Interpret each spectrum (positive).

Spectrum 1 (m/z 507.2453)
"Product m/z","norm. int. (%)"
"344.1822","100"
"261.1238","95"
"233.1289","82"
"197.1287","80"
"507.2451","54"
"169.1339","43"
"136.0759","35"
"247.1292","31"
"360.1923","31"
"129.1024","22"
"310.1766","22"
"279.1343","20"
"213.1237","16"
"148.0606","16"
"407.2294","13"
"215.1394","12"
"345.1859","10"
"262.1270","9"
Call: Fragment formulas: 344.1822 C15H26N3O6+, 261.1238 C14H17N2O3+, 233.1289 C13H17N2O2+, 197.1287 C10H17N2O2+. Ion C24H35N4O8+, likely [M+H]+ of C24H34N4O8; structure open. Class: Polypeptides. RT = 1.7 min.
Structure candidates for C24H34N4O8 [M+H]+, most likely first: 16% CC(C)C(NC(=O)C1CCCN1C(=O)C(N)Cc1ccc(O)cc1)C(=O)NC(CCC(=O)O)C(=O)O (in silico) | 84% not listed

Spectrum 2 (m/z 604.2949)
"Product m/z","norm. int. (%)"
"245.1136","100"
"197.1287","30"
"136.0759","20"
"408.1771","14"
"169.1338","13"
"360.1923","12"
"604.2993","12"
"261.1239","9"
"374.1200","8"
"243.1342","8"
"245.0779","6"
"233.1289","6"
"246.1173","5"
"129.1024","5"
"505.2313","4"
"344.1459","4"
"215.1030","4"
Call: Fragment formulas: 245.1136 C10H17N2O5+, 197.1287 C10H17N2O2+. Ion C29H42N5O9+, likely [M+H]+ of C29H41N5O9; structure open. Class: Polypeptides. RT = 2.0 min.
Structure candidates for C29H41N5O9 [M+H]+, most likely first: 22% CC(C)C(N)C(=O)N1CCCC1C(=O)NC(Cc1ccc(O)cc1)C(=O)N1CCCC1C(=O)NC(CCC(=O)O)C(=O)O (in silico) | 78% not listed

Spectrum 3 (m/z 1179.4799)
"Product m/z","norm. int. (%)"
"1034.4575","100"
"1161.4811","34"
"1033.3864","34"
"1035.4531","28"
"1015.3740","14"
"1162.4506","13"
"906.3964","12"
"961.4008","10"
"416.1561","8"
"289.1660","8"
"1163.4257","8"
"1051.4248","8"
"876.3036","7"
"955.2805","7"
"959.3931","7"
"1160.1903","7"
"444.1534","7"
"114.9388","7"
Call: Unassigned. RT = 1.5 min

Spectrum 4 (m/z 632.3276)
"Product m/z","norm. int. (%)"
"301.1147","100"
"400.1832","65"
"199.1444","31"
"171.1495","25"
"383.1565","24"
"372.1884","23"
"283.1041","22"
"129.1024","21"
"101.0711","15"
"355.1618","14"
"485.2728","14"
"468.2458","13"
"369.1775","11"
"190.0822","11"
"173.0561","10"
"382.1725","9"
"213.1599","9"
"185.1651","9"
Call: Fragment formulas: 301.1147 C11H17N4O6+, 199.1444 C10H19N2O2+, 171.1495 C9H19N2O+. Ion C26H46N7O11+, likely [M+H]+ of C26H45N7O11; structure open. RT = 1.6 min

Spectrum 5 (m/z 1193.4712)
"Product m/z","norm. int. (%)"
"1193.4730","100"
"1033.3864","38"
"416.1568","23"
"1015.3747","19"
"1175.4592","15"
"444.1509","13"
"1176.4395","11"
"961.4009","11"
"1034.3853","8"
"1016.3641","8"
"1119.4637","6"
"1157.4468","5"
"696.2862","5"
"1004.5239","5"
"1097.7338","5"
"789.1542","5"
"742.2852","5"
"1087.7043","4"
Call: Unknown. RT = 1.5 min

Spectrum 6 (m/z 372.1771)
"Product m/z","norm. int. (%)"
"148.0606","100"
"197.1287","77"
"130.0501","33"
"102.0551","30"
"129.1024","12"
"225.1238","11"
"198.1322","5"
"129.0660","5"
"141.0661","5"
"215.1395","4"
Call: Assigned ions: 197.1287 C10H17N2O2+, 148.0606 C5H10NO4+. Ion C16H26N3O7+, likely [M+H]+ of C16H25N3O7; structure open. RT = 1.9 min.
Structure candidates for C16H25N3O7 [M+H]+, most likely first: 11% CC(C)CC(NC(=O)C1CCC(=O)N1)C(=O)NC(CCC(=O)O)C(=O)O (in silico) | 3% CCC(C)C(NC(=O)C1CCC(=O)N1)C(=O)NC(CCC(=O)O)C(=O)O (in silico) | 86% not listed

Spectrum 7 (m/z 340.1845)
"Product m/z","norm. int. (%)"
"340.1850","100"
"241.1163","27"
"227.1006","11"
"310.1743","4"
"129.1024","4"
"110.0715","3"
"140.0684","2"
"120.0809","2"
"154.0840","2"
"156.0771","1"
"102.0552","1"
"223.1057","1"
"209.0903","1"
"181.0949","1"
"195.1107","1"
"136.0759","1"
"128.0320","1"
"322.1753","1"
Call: Peaks explained: 241.1163 C9H18N2NaO4+, 227.1006 C8H16N2NaO4+. Ion C14H27N3NaO5+, likely [M+Na]+ of C14H27N3O5; structure open. RT = 1.9 min

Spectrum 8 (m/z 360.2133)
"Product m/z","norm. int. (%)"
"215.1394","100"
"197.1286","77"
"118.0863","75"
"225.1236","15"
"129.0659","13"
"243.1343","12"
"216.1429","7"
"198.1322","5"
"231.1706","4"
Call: Peaks explained: 215.1394 C10H19N2O3+, 197.1286 C10H17N2O2+. Ion C16H30N3O6+, likely [M+H]+ of C16H29N3O6; structure open. RT = 1.7 min.
Structure candidates for C16H29N3O6 [M+H]+, most likely first: 20% Glu-Leu-Val, CC(C)CC(NC(=O)C(N)CCC(=O)O)C(=O)NC(C(=O)O)C(C)C | 7% Glu-Ile-Val, CCC(C)C(NC(=O)C(N)CCC(=O)O)C(=O)NC(C(=O)O)C(C)C | 73% not listed

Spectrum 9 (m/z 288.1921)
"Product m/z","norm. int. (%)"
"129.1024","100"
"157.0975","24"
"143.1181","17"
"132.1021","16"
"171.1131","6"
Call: Fragment formulas: 171.1131 C8H15N2O2+, 157.0975 C7H13N2O2+, 143.1181 C7H15N2O+, 132.1021 C6H14NO2+. Ion C13H26N3O4+, likely [M+H]+ of C13H25N3O4; structure open. RT = 1.9 min

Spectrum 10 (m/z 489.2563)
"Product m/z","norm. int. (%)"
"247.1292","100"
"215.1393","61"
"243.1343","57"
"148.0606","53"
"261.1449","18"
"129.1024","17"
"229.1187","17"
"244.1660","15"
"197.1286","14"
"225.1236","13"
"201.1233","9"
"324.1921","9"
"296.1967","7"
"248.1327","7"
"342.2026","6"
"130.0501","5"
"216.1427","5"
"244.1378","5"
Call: Assigned ions: 247.1292 C10H19N2O5+, 215.1393 C10H19N2O3+. Ion C21H37N4O9+, likely [M+H]+ of C21H36N4O9; structure open. Class: Polypeptides. RT = 1.4 min

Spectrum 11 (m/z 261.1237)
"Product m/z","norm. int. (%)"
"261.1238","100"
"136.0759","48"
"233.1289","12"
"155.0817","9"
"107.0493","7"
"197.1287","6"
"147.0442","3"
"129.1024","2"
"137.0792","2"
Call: Losses: CO (carbon monoxide) to 233.1289. Characteristic ions: 136.0759 tyrosine immonium. C14H16N2O3, [M+H]+: cyclo(tyrosyl-prolyl) or an isomer (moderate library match). C1CCC2C(O)=NC(Cc3ccc(O)cc3)C(=O)N12. RT = 1.5 min

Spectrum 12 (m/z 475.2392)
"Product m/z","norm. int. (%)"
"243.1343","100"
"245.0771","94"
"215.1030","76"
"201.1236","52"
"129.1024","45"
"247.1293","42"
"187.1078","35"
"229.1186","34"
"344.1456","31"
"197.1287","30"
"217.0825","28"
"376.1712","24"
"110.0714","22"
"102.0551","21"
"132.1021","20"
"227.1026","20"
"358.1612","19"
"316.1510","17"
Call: Fragment formulas: 245.0771 C9H13N2O6+, 243.1343 C11H19N2O4+, 215.1030 C9H15N2O4+, 201.1236 C9H17N2O3+. Ion C20H35N4O9+, likely [M+H]+ of C20H34N4O9; structure open. RT = 2.0 min

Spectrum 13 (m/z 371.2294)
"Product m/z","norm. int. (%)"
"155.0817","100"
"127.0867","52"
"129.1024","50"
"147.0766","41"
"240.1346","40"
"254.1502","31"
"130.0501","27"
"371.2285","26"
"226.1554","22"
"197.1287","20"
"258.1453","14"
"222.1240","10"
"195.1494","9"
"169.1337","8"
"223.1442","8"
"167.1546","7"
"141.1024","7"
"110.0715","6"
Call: Fragment formulas: 254.1502 C12H20N3O3+, 240.1346 C11H18N3O3+, 155.0817 C7H11N2O2+, 147.0766 C5H11N2O3+, 130.0501 C5H8NO3+, 127.0867 C6H11N2O+. Ion C17H31N4O5+, likely [M+H]+ of C17H30N4O5; structure open. RT = 1.5 min

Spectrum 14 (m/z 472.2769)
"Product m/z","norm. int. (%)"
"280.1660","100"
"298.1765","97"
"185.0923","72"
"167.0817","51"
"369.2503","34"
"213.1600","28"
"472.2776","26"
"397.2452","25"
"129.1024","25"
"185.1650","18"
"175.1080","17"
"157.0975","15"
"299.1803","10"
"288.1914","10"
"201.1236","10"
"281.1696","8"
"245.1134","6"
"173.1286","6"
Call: Fragment formulas: 298.1765 C14H24N3O4+, 280.1660 C14H22N3O3+. Ion C21H38N5O7+, likely [M+H]+ of C21H37N5O7; structure open. RT = 1.7 min

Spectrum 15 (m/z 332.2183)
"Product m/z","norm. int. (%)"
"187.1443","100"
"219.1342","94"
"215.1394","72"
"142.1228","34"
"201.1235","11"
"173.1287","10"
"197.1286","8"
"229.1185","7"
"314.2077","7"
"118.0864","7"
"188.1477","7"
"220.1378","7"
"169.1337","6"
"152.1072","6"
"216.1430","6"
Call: Peaks explained: 219.1342 C9H19N2O4+, 215.1394 C10H19N2O3+, 187.1443 C9H19N2O2+. Ion C15H30N3O5+, likely [M+H]+ of C15H29N3O5; structure open. RT = 2.0 min.
Structure candidates for C15H29N3O5 [M+H]+, most likely first: 18% Leu-Thr-Val, CC(C)CC(N)C(=O)NC(C(=O)NC(C(=O)O)C(C)C)C(C)O | 9% Ile-Thr-Val, CCC(C)C(N)C(=O)NC(C(=O)NC(C(=O)O)C(C)C)C(C)O | 73% not listed

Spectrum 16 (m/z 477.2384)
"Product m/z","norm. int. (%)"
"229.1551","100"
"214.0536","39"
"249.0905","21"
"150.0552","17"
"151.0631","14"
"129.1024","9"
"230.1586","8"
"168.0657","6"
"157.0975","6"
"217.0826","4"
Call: Fragment formulas: 229.1551 C11H21N2O3+, 217.0826 C8H13N2O5+, 214.0536 C9H12NO3S+, 168.0657 C8H10NO3+, 157.0975 C7H13N2O2+, 150.0552 C8H8NO2+. Composition C20H37N4O7S+; not identified further. RT = 1.6 min

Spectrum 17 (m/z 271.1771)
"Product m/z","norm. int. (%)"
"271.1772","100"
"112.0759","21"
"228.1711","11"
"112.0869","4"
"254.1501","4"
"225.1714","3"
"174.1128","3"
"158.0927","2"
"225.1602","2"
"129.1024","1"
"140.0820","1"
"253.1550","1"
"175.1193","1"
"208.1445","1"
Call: Tentative composition C12H23N4O3+. RT = 1.6 min

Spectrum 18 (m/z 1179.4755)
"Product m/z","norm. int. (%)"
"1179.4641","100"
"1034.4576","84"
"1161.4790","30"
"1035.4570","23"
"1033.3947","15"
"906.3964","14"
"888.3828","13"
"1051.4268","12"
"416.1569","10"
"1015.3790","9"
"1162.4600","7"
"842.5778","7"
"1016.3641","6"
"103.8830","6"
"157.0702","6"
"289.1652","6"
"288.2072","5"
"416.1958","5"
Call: Unassigned. RT = 1.4 min

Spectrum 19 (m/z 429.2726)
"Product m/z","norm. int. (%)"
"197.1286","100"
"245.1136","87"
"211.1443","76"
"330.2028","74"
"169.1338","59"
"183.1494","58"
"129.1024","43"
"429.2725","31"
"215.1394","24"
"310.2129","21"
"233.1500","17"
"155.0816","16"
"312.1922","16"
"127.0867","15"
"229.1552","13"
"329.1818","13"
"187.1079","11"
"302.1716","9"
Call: Fragments: 330.2028 C15H28N3O5+, 245.1136 C10H17N2O5+, 211.1443 C11H19N2O2+, 197.1286 C10H17N2O2+, 183.1494 C10H19N2O+, 169.1338 C9H17N2O+. Composition C20H37N4O6+; not identified further. RT = 1.6 min

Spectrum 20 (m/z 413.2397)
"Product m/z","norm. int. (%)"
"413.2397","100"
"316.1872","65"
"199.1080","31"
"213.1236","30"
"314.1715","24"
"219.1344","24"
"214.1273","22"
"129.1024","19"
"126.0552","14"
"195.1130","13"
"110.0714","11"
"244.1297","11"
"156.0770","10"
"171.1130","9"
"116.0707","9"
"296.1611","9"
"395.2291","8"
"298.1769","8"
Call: Fragment formulas: 316.1872 C14H26N3O5+, 199.1080 C9H15N2O3+. Ion C19H33N4O6+, likely [M+H]+ of C19H32N4O6; structure open. Class: Polypeptides. RT = 1.6 min.
Structure candidates for C19H32N4O6 [M+H]+, most likely first: 20% CC(C)C(NC(=O)C(NC(=O)C1CCCN1C(=O)C1CCCN1)C(C)O)C(=O)O (in silico) | 80% not listed

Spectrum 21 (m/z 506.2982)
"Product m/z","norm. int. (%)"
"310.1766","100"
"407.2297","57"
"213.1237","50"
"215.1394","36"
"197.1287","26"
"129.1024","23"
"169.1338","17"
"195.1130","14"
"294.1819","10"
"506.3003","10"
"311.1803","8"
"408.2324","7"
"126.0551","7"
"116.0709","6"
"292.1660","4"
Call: Ion C25H40N5O6+, likely [M+H]+ of C25H39N5O6; structure open. Class: Polypeptides. RT = 1.6 min.
Structure candidates for C25H39N5O6 [M+H]+, most likely first: 20% CC(C)C(N)C(=O)N1CCCC1C(=O)N1CCCC1C(=O)N1CCCC1C(=O)N1CCCC1C(=O)O (in silico) | 80% not listed

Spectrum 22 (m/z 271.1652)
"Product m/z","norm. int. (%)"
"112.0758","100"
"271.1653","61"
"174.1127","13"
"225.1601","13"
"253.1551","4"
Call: Main product ions: 253.1551 C13H21N2O3+, 225.1601 C12H21N2O2+, 174.1127 C8H16NO3+, 112.0758 C6H10NO+. Ion C13H23N2O4+, likely [M+H]+ of C13H22N2O4; structure open. RT = 1.5 min

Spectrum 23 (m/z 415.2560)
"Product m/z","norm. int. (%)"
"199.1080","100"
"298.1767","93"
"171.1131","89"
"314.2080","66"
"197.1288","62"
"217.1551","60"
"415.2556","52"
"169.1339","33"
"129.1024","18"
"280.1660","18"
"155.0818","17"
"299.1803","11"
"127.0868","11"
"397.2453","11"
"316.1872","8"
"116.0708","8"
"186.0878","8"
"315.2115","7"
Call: Assigned ions: 314.2080 C15H28N3O4+, 298.1767 C14H24N3O4+, 217.1551 C10H21N2O3+, 199.1080 C9H15N2O3+, 197.1288 C10H17N2O2+, 171.1131 C8H15N2O2+. Ion C19H35N4O6+, likely [M+H]+ of C19H34N4O6; structure open. Class: Polypeptides. RT = 1.9 min.
Structure candidates for C19H34N4O6 [M+H]+, most likely first: 18% CC(C)C(NC(=O)C(NC(=O)C1CCCN1C(=O)C(N)C(C)O)C(C)C)C(=O)O (in silico) | 82% not listed

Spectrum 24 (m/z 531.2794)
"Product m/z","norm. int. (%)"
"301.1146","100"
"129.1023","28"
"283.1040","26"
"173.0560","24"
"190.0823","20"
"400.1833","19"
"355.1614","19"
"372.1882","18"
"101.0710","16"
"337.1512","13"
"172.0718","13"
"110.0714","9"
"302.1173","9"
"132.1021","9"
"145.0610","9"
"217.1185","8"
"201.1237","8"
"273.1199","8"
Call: Main product ions: 301.1146 C11H17N4O6+, 283.1040 C11H15N4O5+, 190.0823 C6H12N3O4+, 173.0560 C6H9N2O4+. Ion C22H39N6O9+, likely [M+H]+ of C22H38N6O9; structure open. RT = 2.0 min

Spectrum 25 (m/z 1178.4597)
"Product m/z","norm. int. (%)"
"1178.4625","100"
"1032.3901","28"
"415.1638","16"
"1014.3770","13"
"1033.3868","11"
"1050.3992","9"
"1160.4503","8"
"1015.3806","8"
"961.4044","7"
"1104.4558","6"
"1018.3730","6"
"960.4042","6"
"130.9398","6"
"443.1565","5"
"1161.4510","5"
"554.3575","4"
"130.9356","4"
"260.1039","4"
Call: No annotation. RT = 1.9 min

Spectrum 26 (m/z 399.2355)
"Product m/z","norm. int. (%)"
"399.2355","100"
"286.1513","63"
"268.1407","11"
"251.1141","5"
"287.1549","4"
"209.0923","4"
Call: Fragment formulas: 286.1513 C11H20N5O4+, 268.1407 C11H18N5O3+, 251.1141 C11H15N4O3+, 209.0923 C10H13N2O3+. Ion C17H31N6O5+, likely [M+H]+ of C17H30N6O5; structure open. RT = 1.7 min

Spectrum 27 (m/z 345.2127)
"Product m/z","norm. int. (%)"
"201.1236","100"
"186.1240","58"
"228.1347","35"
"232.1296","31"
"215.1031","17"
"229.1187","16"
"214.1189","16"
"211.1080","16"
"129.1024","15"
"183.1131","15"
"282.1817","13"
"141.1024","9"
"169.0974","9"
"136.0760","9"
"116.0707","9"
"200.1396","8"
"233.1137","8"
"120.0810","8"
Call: Peaks explained: 232.1296 C9H18N3O4+, 229.1187 C10H17N2O4+, 228.1347 C10H18N3O3+, 215.1031 C9H15N2O4+, 201.1236 C9H17N2O3+, 186.1240 C8H16N3O2+. Ion C15H29N4O5+, likely [M+H]+ of C15H28N4O5; structure open. RT = 1.9 min

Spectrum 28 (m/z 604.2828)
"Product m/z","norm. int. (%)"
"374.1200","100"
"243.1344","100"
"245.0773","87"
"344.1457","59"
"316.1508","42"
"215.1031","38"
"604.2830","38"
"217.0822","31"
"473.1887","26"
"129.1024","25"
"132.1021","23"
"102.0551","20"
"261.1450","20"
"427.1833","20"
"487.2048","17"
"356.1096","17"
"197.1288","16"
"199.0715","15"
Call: Ion C25H42N5O12+, likely [M+H]+ of C25H41N5O12; structure open. RT = 2.0 min

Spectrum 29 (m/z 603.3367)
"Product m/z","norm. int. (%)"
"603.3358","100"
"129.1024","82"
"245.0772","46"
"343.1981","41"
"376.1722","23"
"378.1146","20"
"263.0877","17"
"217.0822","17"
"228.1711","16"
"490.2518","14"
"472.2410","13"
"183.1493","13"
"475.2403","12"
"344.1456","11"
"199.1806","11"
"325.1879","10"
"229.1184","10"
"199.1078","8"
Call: Assigned ions: 343.1981 C15H27N4O5+, 245.0772 C9H13N2O6+. Ion C26H47N6O10+, likely [M+H]+ of C26H46N6O10; structure open. RT = 1.6 min

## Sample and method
Species: Pseudomonas sp. GM18
MS platform: Q Exactive
Method: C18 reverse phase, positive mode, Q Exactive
Strain: Pseudomonas sp. GM18
Medium: R2A
Extract: methanol-water (1:1)
Material: culture supernatant
Project: Populus trees 153 microbial isolates
Keywords: Populus tree, Plant-microbiome
Repository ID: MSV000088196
